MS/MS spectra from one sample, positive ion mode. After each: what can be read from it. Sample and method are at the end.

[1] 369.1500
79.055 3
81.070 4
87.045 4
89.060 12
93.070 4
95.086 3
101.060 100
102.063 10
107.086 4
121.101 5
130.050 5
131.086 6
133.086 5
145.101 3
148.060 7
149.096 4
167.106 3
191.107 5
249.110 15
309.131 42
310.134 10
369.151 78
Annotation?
Ion C16H26NaO8+, likely [M+Na]+ of C16H26O8; structure open. (p = 0.92). Retention time: 3.6 min.
Annotated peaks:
  369.151 = C16H26NaO8+ (precursor)
  309.131 = C14H22NaO6+ (C2H4O2 lost)
  249.110 = C12H18NaO4+
  191.107 = C12H15O2+
  131.086 = C10H11+
  121.101 = C9H13+
  107.086 = C8H11+
  101.060 = C5H9O2+
  93.070 = C7H9+
  89.060 = C4H9O2+

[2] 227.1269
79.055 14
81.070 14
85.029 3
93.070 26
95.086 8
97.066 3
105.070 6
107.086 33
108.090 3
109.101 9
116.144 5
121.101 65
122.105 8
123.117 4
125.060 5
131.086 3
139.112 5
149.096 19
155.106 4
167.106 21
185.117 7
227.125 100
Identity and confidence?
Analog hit: 10-Methoxy-10-oxodecanoic acid | COC(=O)CCCCCCCCC(=O)O | [M+H-H2O]+ | delta +27.9949 | +CO. 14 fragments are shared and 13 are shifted. Ion formula C12H19O4+. The formula is firmer than the structure. Retention time: 3.6 min.
Annotated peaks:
  167.106 = C10H15O2+ (C2H4O2 lost)
  149.096 = C10H13O+ (C2H6O3 lost)
  139.112 = C9H15O+ (C3H4O3 lost)
  131.086 = C10H11+ (C2H8O4 lost)
  125.060 = C7H9O2+
  121.101 = C9H13+
  107.086 = C8H11+
  105.070 = C8H9+
  97.066 = C6H9O+
  95.086 = C7H11+
  93.070 = C7H9+
  85.029 = C4H5O2+
  81.070 = C6H9+
  79.055 = C6H7+

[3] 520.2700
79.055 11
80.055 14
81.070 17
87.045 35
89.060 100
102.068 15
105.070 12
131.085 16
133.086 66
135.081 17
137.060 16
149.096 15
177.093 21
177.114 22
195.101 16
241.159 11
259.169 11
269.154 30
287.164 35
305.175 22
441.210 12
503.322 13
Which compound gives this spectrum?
Composition C24H42NO11+; not identified further. (p = 0.94). Retention time: 3.6 min.
Annotated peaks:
  441.210 = C22H33O9+ (C2H9NO2 lost)
  269.154 = C18H21O2+
  259.169 = C17H23O2+
  241.159 = C17H21O+
  195.101 = C11H15O3+
  177.093 = C11H13O2+
  149.096 = C10H13O+
  137.060 = C8H9O2+
  135.081 = C9H11O+
  131.085 = C10H11+
  105.070 = C8H9+
  89.060 = C4H9O2+
  87.045 = C4H7O2+
  81.070 = C6H9+
  79.055 = C6H7+

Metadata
Sample origin: Homo sapiens
Mass spectrometer: Q Exactive
Preparation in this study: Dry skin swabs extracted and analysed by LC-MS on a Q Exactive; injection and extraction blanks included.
Time: 6 days since placement
Clinical group: post rupture
Material: skin swab, left hip (dry swab)
Data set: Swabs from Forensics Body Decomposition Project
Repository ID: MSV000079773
